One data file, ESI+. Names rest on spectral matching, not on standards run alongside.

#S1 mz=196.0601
strong (>30%): 196.0602 [C9H10NO4+ precursor] 178.0500 [C9H8NO3+ (loss of H2O)] 136.0385 [C7H6NO2+ (loss of C2H4O2)]
medium (5-30%): 108.0441 [C6H6NO+ (loss of C3H4O3)]
weak (<5%): 152.0683 137.0426 110.0614 179.0524 154.0481 80.0491
Assignment: The ion is C9H10NO4+. Confidence 1.00. tR 38 s.

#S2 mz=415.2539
strong (>30%): 89.0599 [C4H9O2+ from *CCOCCO] 133.0856 [C6H13O3+ from *CCOCCOCCO] 177.1116 [C8H17O4+ from *CCOCCOCCOCCO]
medium (5-30%): 415.2501 [C18H39O10+ precursor] 221.1389 [C10H21O5+ from *CCOCCOCCOCCOCCO] 218.0431
weak (<5%): 87.0449 178.1120 134.0896 371.2264 [C16H35O9+ (loss of C2H4O)] 283.1806 131.0696 [C6H11O3+] 327.2020 [C14H31O8+ from *OCCOCCOCCOCCOCCOCCOCCO] 107.0687 216.1204
Assignment: Nonaethylene glycol, C18H38O10, [M+H]+, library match (level 2). SMILES OCCOCCOCCOCCOCCOCCOCCOCCOCCO. tR 41 s.

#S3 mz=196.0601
strong (>30%): 136.0385 [C7H6NO2+ (loss of C2H4O2)] 196.0599 [C9H10NO4+ precursor] 178.0486 [C9H8NO3+ (loss of H2O)]
medium (5-30%): 108.0417 110.0612 80.0479 174.9755 179.0525
weak (<5%): 150.0512 154.0535 103.0519 109.0468 111.0596 136.0804 152.0721 131.9440 89.0616 133.0880 93.0336
Assignment: [M+H]+ of N-Acetyl Mesalazine (C9H9NO4); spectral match. CC(=O)Nc1ccc(O)c(C(=O)O)c1. tR 37 s.

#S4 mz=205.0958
strong (>30%): 188.0697 [C11H10NO2+ (loss of NH3)]
medium (5-30%): 146.0598 [C9H8NO+ (loss of C2H5NO)] 118.0646 [C8H8N+ (loss of C3H5NO2)] 144.0797 [C10H10N+ (loss of CH3NO2)] 132.0808 [C9H10N+ (loss of C2H3NO2)] 143.0719 130.0644 [C9H8N+ (loss of C2H5NO2)]
weak (<5%): 117.0567 159.0881 183.0798 189.0722 170.0581 142.0644 [C10H8N+ (loss of CH5NO2)] 160.0749 [C10H10NO+ (loss of CH3NO)]
Assignment: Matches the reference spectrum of Tryptophan. Formula C11H12N2O2, ion [M+H]+, structure NC(Cc1c[nH]c2ccccc12)C(=O)O. Ambiguous: O=C(O)CNCc1c[nH]c2ccccc12 fits too. tR 38 s.

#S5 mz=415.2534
strong (>30%): 89.0591 [C4H9O2+ from *CCOCCO] 133.0852 [C6H13O3+ from *CCOCCOCCO] 177.1112 [C8H17O4+ from *CCOCCOCCOCCO]
medium (5-30%): 218.0449 134.0904 221.1362 415.2543 [C18H39O10+ precursor] 371.2336
weak (<5%): 87.0429 [C4H7O2+] 131.0702 [C6H11O3+] 107.0693 [C4H11O3+ from *OCCOCCO] 90.0632 283.1737 [C12H27O7+ from *OCCOCCOCCOCCOCCOCCO] 327.2002 [C14H31O8+ from *OCCOCCOCCOCCOCCOCCOCCO] 413.2691 239.1425 178.1189 175.0954 [C8H15O4+] 371.0661 413.1391 219.1221 [C10H19O5+ (loss of C8H20O5)]
Assignment: Level 2: Nonaethylene glycol | C18H38O10 | [M+H]+ | OCCOCCOCCOCCOCCOCCOCCOCCOCCO. (Organic oxygen compounds / Organooxygen compounds). tR 40 s.

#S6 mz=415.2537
strong (>30%): 89.0598 [C4H9O2+] 133.0853 [C6H13O3+]
medium (5-30%): 177.1122 [C8H17O4+] 415.2561 [C18H39O10+ precursor] 327.1989 [C14H31O8+ (loss of C4H8O2)] 371.2285 [C16H35O9+ (loss of C2H4O)]
weak (<5%): 178.1153 221.1383 [C10H21O5+ (loss of C8H18O5)] 218.0367 87.0445 [C4H7O2+] 107.0698 [C4H11O3+] 413.2685 145.0501 266.1427 90.0626 131.0716 208.0305
Assignment: Formula C18H38O10, ion [M+H]+. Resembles Nonaethylene glycol (OCCOCCOCCOCCOCCOCCOCCOCCOCCO) but not peak for peak; possibly an isomer. tR 37 s.

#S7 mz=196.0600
strong (>30%): 178.0485 [C9H8NO3+ (loss of H2O)] 196.0604 [C9H10NO4+ precursor] 136.0382 [C7H6NO2+ (loss of C2H4O2)]
medium (5-30%): 108.0443 [C6H6NO+ (loss of C3H4O3)] 152.0721 137.0395 110.0638
weak (<5%): 186.9315 147.1218 109.0445 110.0446 81.0530 128.0182 174.9730 137.0244 125.0541 190.8610
Assignment: Neutral formula C9H9NO4 ([M+H]+); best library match N-Acetyl Mesalazine, SMILES CC(=O)Nc1ccc(O)c(C(=O)O)c1. Compound class: Benzenoids / Benzene and substituted derivatives. tR 36 s.

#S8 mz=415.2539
strong (>30%): 133.0860 [C6H13O3+ from *CCOCCOCCO] 89.0596 [C4H9O2+ from *CCOCCO] 177.1119 [C8H17O4+ from *CCOCCOCCOCCO]
medium (5-30%): 415.2556 [C18H39O10+ precursor] 218.0415 87.0436 [C4H7O2+] 221.1404
weak (<5%): 134.0887 178.1126 327.2013 [C14H31O8+ from *OCCOCCOCCOCCOCCOCCOCCO] 265.1645 [C12H25O6+ from *CCOCCOCCOCCOCCOCCO] 107.0710 371.2192 90.0646 131.0692 [C6H11O3+] 413.2565 91.0759 [C4H11O2+ from *CCOCCO] 219.0455
Assignment: [M+H]+, C18H38O10, OCCOCCOCCOCCOCCOCCOCCOCCOCCO, Nonaethylene glycol [level 2]. Belongs to Organooxygen compounds. tR 41 s.

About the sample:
Sample origin: Homo sapiens
Mass spectrometer: maXis
Sample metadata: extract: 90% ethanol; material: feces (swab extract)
Title: AMG 500 09202016
Repository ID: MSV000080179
